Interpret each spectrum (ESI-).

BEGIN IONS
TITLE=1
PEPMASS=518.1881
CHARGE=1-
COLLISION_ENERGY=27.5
59.0139 60 C2H3O2-
61.9884 100
71.0139 18 C3H3O2-
73.0295 16 C3H5O2-
83.0139 5 C4H3O2-
85.0297 5 C4H5O2-
89.0245 8 C3H5O3-
96.9601 5
101.0245 19 C4H5O3-
113.0246 9 C5H5O3-
136.0166 7
151.0402 12 C8H7O3-
161.0454 7 C6H9O5-
357.1340 8
END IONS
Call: Best ion formula, uncertain: C22H32NO13-.

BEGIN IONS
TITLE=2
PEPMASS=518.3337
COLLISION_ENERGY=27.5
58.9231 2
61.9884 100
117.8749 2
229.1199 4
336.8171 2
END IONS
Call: Unknown.

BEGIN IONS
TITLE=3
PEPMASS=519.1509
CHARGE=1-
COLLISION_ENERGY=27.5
59.0138 22 C2H3O2-
71.0139 25 C3H3O2-
89.0245 21 C3H5O3-
101.0246 13 C4H5O3-
115.0040 9 C4H3O4-
131.0352 8 C5H7O4-
149.0457 14 C5H9O5-
226.0638 39 C14H10O3-•
241.0874 17 C15H13O3-
253.0871 25 C16H13O3-
254.0949 100 C16H14O3-•
269.1184 31 C17H17O3-
357.0993 8 C19H17O7-
519.1513 100 C25H27O12- precursor
END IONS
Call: Likely formula C25H28O12 ([M-H]-, ion C25H27O12-).

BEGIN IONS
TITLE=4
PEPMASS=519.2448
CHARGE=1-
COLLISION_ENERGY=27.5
59.0138 59 C2H3O2-
71.0138 65 C3H3O2-
73.0295 11 C3H5O2-
85.0296 14 C4H5O2-
89.0245 63 C3H5O3-
101.0245 31 C4H5O3-
113.0246 13 C5H5O3-
131.0351 21 C5H7O4-
138.0688 18 C8H10O2-•
149.0456 26 C5H9O5-
153.0921 48 C9H13O2-
225.1496 47 C13H21O3-
387.2023 13 C19H31O8-
519.2445 100 C24H39O12- precursor
END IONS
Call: Composition C24H39O12-; not identified further.

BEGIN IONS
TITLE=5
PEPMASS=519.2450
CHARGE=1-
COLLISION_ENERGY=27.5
59.0139 81 C2H3O2-
71.0139 84 C3H3O2-
73.0296 12 C3H5O2-
85.0296 16 C4H5O2-
89.0245 100 C3H5O3-
101.0245 48 C4H5O3-
113.0246 19 C5H5O3-
125.0247 9 C6H5O3-
131.0352 43 C5H7O4-
149.0457 81 C5H9O5-
191.0563 22 C7H11O6-
207.1392 23
293.0872 10
519.2454 21 C24H39O12- precursor
END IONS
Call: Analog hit: a known compound | CC(C)=CCCC(C)=CCOC1OC(COC2OCC(O)(CO)C2O)C(O)C(O)C1O | [M+HCOO]- | delta +26.0157 | +C2H2. 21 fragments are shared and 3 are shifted. Ion C24H39O12-, neutral C23H38O10. Reads as C2H2 more (two carbons and a double bond). The formula is firmer than the structure.

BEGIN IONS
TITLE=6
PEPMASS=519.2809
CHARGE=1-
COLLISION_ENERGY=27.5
59.0138 100 C2H3O2-
71.0139 12 C3H3O2-
73.0295 4
83.0141 3
85.0295 5 C4H5O2-
89.0244 8 C3H5O3-
101.0245 9 C4H5O3-
113.0246 6 C5H5O3-
119.0354 3
161.0463 4 C6H9O5-
345.2653 2
357.2654 3
399.2387 12 C21H35O7-
417.2495 10 C21H37O8-
END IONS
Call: Best ion formula, uncertain: C25H43O11-.

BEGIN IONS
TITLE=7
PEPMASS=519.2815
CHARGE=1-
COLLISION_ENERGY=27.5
59.0139 100 C2H3O2-
71.0139 7 C3H3O2-
73.0296 2
85.0294 3
89.0246 3
101.0245 5 C4H5O3-
101.0613 1
113.0247 4
119.0353 1
161.0462 2
315.0875 1
399.2385 11 C21H35O7-
417.2494 11 C21H37O8-
459.2634 2
END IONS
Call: Best ion formula, uncertain: C25H43O11-.

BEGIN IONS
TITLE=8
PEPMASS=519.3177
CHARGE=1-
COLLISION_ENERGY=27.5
57.0343 4 C3H5O-
59.0139 26 C2H3O2-
71.0139 39 C3H3O2-
73.0295 13 C3H5O2-
85.0295 16 C4H5O2-
89.0244 8 C3H5O3-
99.0089 5 C4H3O3-
101.0245 24 C4H5O3-
113.0247 16 C5H5O3-
159.0303 4 C6H7O5-
161.0459 11 C6H9O5-
313.2763 7 C19H37O3-
357.2656 9 C20H37O5-
519.3182 100 C26H47O10- precursor
END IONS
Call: Composition C26H47O10-; not identified further.

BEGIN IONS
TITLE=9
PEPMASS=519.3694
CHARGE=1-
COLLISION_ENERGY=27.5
59.0139 100 C2H3O2-
61.9884 2
69.9046 1
69.9088 2
152.9966 1
221.1547 1
239.1644 4
279.1628 3
459.3491 5 C29H47O4-
483.3174 3
END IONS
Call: Composition C31H51O6-; not identified further.

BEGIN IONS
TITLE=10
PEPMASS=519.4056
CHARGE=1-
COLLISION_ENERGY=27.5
59.0138 100 C2H3O2-
61.9884 2
69.9633 4
485.3820 1
END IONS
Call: Composition C32H55O5-; not identified further.

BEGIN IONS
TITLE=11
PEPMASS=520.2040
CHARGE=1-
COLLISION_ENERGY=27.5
59.0138 65 C2H3O2-
61.9883 100
71.0139 11 C3H3O2-
73.0294 4 C3H5O2-
83.0140 2
85.0295 4 C4H5O2-
89.0247 5 C3H5O3-
101.0245 8 C4H5O3-
113.0247 5 C5H5O3-
119.0351 2
161.0463 3
359.2805 2
371.2079 3
413.2169 3
END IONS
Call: The ion is best explained as C22H34NO13-.

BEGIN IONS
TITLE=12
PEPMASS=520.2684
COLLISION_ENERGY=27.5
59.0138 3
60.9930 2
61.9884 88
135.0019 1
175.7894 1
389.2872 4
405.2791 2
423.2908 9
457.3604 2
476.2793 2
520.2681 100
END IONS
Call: Not annotated.

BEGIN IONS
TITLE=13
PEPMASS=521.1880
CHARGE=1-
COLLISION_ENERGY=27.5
59.0139 79 C2H3O2-
61.9883 59
71.0139 58 C3H3O2-
78.9590 28
89.0245 75 C3H5O3-
96.9603 62
101.0244 23 C4H5O3-
125.0242 38 C6H5O3-
137.0242 31 C7H5O3-
138.0201 38
152.0478 34 C8H8O3-•
191.0557 33 C7H11O6-
233.0661 37
293.0878 100 C11H17O9-
END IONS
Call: Composition C22H33O14-; not identified further.

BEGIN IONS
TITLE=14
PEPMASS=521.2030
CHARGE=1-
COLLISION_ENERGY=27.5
59.0139 100 C2H3O2-
71.0139 92 C3H3O2-
73.0294 14 C3H5O2-
85.0296 26 C4H5O2-
89.0246 69 C3H5O3-
101.0246 52 C4H5O3-
113.0247 35 C5H5O3-
119.0351 24 C4H7O4-
161.0457 17 C6H9O5-
283.0977 21 C17H15O4-
311.0929 39 C18H15O5-
326.1155 29
329.1386 18
341.1396 46 C20H21O5-
END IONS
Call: Composition C26H33O11-; not identified further.

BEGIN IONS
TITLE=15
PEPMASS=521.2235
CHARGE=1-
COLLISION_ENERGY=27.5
59.0139 100 C2H3O2-
71.0139 85 C3H3O2-
73.0295 17 C3H5O2-
85.0297 26 C4H5O2-
89.0245 55 C3H5O3-
101.0246 50 C4H5O3-
113.0248 25 C5H5O3-
119.0351 18 C4H7O4-
149.0454 17 C5H9O5-
161.0453 14 C6H9O5-
191.0564 18 C7H11O6-
293.0874 13
461.2388 37
461.3086 14
END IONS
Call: Level 3: related to the [M+HCOO]- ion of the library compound, CC(C)=CCCC(C)=CCOC1OC(COC2OCC(O)(CO)C2O)C(O)C(O)C1O, with +CO (+27.9949 Da). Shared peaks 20, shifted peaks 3. That gives C22H36O11 ([M+HCOO]-). The formula is firmer than the structure.

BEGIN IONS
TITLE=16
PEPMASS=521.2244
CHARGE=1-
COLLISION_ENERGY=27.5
59.0139 100 C2H3O2-
71.0139 74 C3H3O2-
85.0297 12 C4H5O2-
89.0245 87 C3H5O3-
101.0245 27 C4H5O3-
113.0247 16 C5H5O3-
125.0247 19 C6H5O3-
131.0351 22 C5H7O4-
149.0457 39 C5H9O5-
167.1079 94 C10H15O2-
191.0567 11 C7H11O6-
293.0879 48 C11H17O9-
374.2204 8
455.2463 17
END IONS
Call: Composition C23H37O13-; not identified further.
Possible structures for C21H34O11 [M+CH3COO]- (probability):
- CC(C)=CCCC(C)=CC(=O)OC1OC(COC2OCC(O)C(O)C2O)C(O)C(O)C1O: 11%
- none of these: 89%

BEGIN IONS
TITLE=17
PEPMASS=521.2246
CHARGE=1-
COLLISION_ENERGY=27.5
59.0138 100 C2H3O2-
61.9884 36
71.0139 71 C3H3O2-
73.0294 16 C3H5O2-
85.0295 15 C4H5O2-
89.0245 94 C3H5O3-
99.0084 8 C4H3O3-
101.0245 55 C4H5O3-
113.0246 16 C5H5O3-
131.0352 34 C5H7O4-
135.0457 12 C8H7O2-
149.0457 83 C5H9O5-
191.0563 28 C7H11O6-
399.1201 8
END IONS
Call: Composition C23H37O13-; not identified further.

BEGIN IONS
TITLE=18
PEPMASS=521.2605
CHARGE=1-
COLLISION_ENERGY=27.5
59.0139 95 C2H3O2-
71.0139 81 C3H3O2-
73.0296 13 C3H5O2-
85.0296 15 C4H5O2-
87.0088 13 C3H3O3-
89.0245 100 C3H5O3-
101.0246 56 C4H5O3-
113.0247 16 C5H5O3-
119.0353 8 C4H7O4-
131.0352 54 C5H7O4-
149.0457 69 C5H9O5-
191.0563 29 C7H11O6-
389.2186 12 C19H33O8-
521.2615 69 C24H41O12- precursor
END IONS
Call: Composition C24H41O12-; not identified further.

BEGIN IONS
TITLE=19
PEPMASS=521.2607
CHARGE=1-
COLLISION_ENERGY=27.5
59.0139 90 C2H3O2-
71.0139 77 C3H3O2-
73.0296 14 C3H5O2-
85.0296 15 C4H5O2-
87.0088 13 C3H3O3-
89.0245 100 C3H5O3-
101.0245 55 C4H5O3-
113.0246 18 C5H5O3-
119.0351 9 C4H7O4-
131.0352 56 C5H7O4-
149.0457 77 C5H9O5-
191.0563 31 C7H11O6-
389.2182 14 C19H33O8-
521.2614 70 C24H41O12- precursor
END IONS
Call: Likely formula C24H42O12 ([M-H]-, ion C24H41O12-).

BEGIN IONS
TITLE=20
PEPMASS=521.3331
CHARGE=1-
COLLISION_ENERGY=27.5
59.0139 100 C2H3O2-
71.0139 57 C3H3O2-
73.0295 16 C3H5O2-
83.0138 8 C4H3O2-
85.0296 24 C4H5O2-
89.0245 19 C3H5O3-
101.0246 30 C4H5O3-
113.0247 23 C5H5O3-
119.0348 8 C4H7O4-
161.0457 13 C6H9O5-
359.2808 14 C20H39O5-
461.3120 35 C24H45O8-
479.3229 15 C24H47O9-
521.3345 88 C26H49O10- precursor
END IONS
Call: Composition C26H49O10-; not identified further.

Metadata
Source given for the study: Ilex latifolia
Acquired on: Q Exactive
Data set: Reference metabolome of Ilex latifolia, several tissues, redundant spectra removed
